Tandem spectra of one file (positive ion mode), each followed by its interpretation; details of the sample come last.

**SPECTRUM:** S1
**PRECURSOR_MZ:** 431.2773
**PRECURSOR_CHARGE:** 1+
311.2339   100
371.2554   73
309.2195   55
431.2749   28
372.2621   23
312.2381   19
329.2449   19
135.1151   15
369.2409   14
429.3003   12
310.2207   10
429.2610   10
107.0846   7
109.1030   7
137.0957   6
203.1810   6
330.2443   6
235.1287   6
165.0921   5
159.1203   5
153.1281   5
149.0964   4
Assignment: Ion C24H40NaO5+, likely [M+Na]+ of C24H40O5; structure open. Estimated probability 0.95. tR 8.2 min.
Fragment ions: 107.0846 C8H11+; 137.0957 C9H13O+; 235.1287 C12H20NaO3+ (loss of C12H20O2); 311.2339 C20H32NaO+ (loss of C4H8O4); 329.2449 C20H34NaO2+ (loss of C4H6O3); 371.2554 C22H36NaO3+ (loss of C2H4O2); 372.2621 C22H37NaO3+•; 431.2749 C24H40NaO5+ precursor

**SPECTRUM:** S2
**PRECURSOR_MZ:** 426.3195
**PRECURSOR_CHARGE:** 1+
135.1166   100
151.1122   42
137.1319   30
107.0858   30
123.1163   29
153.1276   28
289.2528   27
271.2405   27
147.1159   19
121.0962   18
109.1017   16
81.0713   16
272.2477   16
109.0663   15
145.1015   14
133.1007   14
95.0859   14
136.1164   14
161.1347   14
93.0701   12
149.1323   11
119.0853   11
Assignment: Ion C24H44NO5+, likely [M+NH4]+ of C24H40O5; structure open. Estimated probability 0.95. tR 7.8 min.
Fragment ions: 93.0701 C7H9+; 95.0859 C7H11+; 107.0858 C8H11+; 109.1017 C8H13+; 119.0853 C9H11+; 137.1319 C10H17+; 145.1015 C11H13+; 147.1159 C11H15+; 149.1323 C11H17+; 289.2528 C20H33O+ (loss of C4H11NO4)

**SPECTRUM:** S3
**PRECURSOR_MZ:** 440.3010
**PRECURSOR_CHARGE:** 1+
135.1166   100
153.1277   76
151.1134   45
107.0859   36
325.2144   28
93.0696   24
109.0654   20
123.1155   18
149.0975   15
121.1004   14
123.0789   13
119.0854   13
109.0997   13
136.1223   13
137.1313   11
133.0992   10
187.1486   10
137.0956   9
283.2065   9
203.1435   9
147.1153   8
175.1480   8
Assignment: Ion C24H42NO6+, likely [M+NH4]+ of C24H38O6; structure open. Estimated probability 0.93. tR 7.8 min.
Fragment ions: 93.0696 C7H9+; 107.0859 C8H11+; 109.0654 C7H9O+; 119.0854 C9H11+; 137.0956 C9H13O+; 175.1480 C13H19+; 187.1486 C14H19+; 203.1435 C14H19O+; 325.2144 C22H29O2+ (loss of C2H13NO4)

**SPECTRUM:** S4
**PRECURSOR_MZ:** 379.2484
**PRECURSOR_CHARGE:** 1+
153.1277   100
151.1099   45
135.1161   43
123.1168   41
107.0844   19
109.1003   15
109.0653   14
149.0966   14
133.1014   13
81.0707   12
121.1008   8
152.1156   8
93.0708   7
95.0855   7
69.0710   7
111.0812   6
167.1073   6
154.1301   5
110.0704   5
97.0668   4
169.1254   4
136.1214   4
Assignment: Ion formula C22H35O5+; adduct and structure open. Class: Prenol lipids. Estimated probability 0.98. tR 7.8 min.
Fragment ions: 81.0707 C6H9+; 95.0855 C7H11+; 107.0844 C8H11+; 109.0653 C7H9O+; 109.1003 C8H13+; 111.0812 C7H11O+; 167.1073 C10H15O2+

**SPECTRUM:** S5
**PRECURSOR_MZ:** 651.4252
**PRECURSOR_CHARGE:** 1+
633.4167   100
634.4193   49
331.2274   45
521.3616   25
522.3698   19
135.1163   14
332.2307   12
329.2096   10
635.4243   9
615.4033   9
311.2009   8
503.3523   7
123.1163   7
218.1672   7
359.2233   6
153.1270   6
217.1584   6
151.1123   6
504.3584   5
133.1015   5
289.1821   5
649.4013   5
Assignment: Best formula C40H58O7 as [M+H]+; not identified further. tR 8.3 min.
Fragment ions: 217.1584 C15H21O+; 311.2009 C21H27O2+; 329.2096 C21H29O3+; 331.2274 C21H31O3+; 359.2233 C22H31O4+; 503.3523 C34H47O3+ (loss of C6H12O4); 521.3616 C34H49O4+ (loss of C6H10O3); 522.3698 C34H50O4+•; 615.4033 C40H55O5+ (loss of 2 H2O); 633.4167 C40H57O6+ (loss of H2O)

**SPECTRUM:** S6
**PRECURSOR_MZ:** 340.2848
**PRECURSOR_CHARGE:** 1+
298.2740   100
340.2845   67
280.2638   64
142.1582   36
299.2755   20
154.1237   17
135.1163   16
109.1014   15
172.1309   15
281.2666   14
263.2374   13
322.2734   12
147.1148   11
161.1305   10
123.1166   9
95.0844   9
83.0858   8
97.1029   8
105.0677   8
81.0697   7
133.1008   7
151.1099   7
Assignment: Ion formula C20H38NO3+; adduct and structure open. Estimated probability 0.99. tR 7.9 min.
Fragment ions: 81.0697 C6H9+; 83.0858 C6H11+; 95.0844 C7H11+; 109.1014 C8H13+; 142.1582 C9H20N+ (loss of C11H18O3); 263.2374 C18H31O+ (loss of C2H7NO2); 280.2638 C18H34NO+ (loss of C2H4O2); 298.2740 C18H36NO2+ (loss of C2H2O); 322.2734 C20H36NO2+ (loss of H2O); 340.2845 C20H38NO3+ precursor

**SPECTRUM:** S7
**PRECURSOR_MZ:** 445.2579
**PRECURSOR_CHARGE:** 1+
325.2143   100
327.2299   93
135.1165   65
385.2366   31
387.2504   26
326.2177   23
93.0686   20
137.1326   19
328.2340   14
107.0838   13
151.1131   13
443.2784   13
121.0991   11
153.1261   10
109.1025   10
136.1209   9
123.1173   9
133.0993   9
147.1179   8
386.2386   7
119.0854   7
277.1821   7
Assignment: Ion C24H38NaO6+, likely [M+Na]+ of C24H38O6; structure open. Estimated probability 0.94. tR 7.8 min.
Fragment ions: 119.0854 C9H11+; 137.1326 C10H17+

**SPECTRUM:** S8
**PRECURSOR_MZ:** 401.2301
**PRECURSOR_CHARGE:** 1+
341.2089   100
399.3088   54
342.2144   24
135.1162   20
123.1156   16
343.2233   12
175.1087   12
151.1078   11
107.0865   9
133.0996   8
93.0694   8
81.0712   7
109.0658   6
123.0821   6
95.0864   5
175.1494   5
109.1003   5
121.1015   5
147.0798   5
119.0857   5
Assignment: Ion C22H34NaO5+, likely [M+Na]+ of C22H34O5; structure open. Class: Prenol lipids. Estimated probability 0.96. tR 8.2 min.
Fragment ions: 93.0694 C7H9+; 95.0864 C7H11+; 109.1003 C8H13+; 119.0857 C9H11+; 147.0798 C10H11O+; 175.1087 C10H16NaO+; 341.2089 C20H30NaO3+ (loss of C2H4O2); 343.2233 C20H32NaO3+ (loss of C2H2O2)

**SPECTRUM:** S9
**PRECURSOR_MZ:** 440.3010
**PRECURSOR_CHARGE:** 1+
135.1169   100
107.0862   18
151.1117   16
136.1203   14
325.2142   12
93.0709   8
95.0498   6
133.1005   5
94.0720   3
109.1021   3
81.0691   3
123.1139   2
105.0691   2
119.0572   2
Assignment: Ion C24H42NO6+, likely [M+NH4]+ of C24H38O6; structure open. Estimated probability 0.93. tR 8.5 min.
Fragment ions: 95.0498 C6H7O+; 107.0862 C8H11+; 325.2142 C22H29O2+ (loss of C2H13NO4)

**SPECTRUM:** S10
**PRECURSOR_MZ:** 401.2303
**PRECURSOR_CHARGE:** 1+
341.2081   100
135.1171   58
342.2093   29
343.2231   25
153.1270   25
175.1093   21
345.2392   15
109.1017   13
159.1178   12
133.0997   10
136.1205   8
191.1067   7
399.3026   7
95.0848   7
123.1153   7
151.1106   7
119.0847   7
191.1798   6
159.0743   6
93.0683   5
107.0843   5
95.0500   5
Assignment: Ion C22H34NaO5+, likely [M+Na]+ of C22H34O5; structure open. Estimated probability 0.97. tR 8.0 min.
Fragment ions: 95.0848 C7H11+; 109.1017 C8H13+; 119.0847 C9H11+; 175.1093 C10H16NaO+; 191.1067 C12H15O2+; 191.1798 C14H23+; 341.2081 C20H30NaO3+ (loss of C2H4O2); 343.2231 C20H32NaO3+ (loss of C2H2O2); 345.2392 C20H34NaO3+ (loss of C2O2)

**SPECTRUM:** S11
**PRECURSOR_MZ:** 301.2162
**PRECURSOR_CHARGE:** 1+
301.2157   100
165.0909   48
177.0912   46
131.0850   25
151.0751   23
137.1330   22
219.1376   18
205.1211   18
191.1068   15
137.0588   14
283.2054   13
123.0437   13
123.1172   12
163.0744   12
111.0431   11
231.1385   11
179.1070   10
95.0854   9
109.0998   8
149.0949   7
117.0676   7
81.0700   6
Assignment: Ion formula C20H29O2+; adduct and structure open. Estimated probability 1.00. tR 7.8 min.
Fragment ions: 81.0700 C6H9+; 95.0854 C7H11+; 111.0431 C6H7O2+ (loss of C14H22); 123.0437 C7H7O2+ (loss of C13H22); 131.0850 C10H11+ (loss of C10H18O2); 137.0588 C8H9O2+ (loss of C12H20); 137.1330 C10H17+ (loss of C10H12O2); 151.0751 C9H11O2+ (loss of C11H18); 163.0744 C10H11O2+ (loss of C10H18); 165.0909 C10H13O2+ (loss of C10H16); 177.0912 C11H13O2+ (loss of C9H16); 179.1070 C11H15O2+ (loss of C9H14); 191.1068 C12H15O2+ (loss of C8H14); 205.1211 C13H17O2+ (loss of C7H12); 219.1376 C14H19O2+ (loss of C6H10); 231.1385 C15H19O2+ (loss of C5H10); 283.2054 C20H27O+ (loss of H2O); 301.2157 C20H29O2+ precursor

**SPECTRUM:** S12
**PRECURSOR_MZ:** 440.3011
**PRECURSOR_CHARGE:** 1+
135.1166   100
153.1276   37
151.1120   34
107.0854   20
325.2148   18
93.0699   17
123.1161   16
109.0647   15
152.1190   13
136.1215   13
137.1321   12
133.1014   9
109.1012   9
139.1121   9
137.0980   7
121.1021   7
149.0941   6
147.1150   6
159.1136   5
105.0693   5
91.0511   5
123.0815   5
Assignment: Ion C24H42NO6+, likely [M+NH4]+ of C24H38O6; structure open. Estimated probability 0.95. tR 7.8 min.
Fragment ions: 93.0699 C7H9+; 105.0693 C8H9+; 107.0854 C8H11+; 109.0647 C7H9O+; 109.1012 C8H13+; 137.1321 C10H17+; 139.1121 C9H15O+; 325.2148 C22H29O2+ (loss of C2H13NO4)

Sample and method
Source given for the study: food metagenome
Acquired on: maXis
Study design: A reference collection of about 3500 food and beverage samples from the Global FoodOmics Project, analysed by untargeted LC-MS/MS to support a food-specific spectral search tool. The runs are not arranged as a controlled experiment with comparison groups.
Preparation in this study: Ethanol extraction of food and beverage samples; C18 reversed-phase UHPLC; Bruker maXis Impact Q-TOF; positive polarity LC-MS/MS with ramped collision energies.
Extract: ethanol
Material: food and beverage
Method: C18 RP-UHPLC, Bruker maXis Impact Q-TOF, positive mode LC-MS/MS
Dataset: Global Foodomics dataset 3500
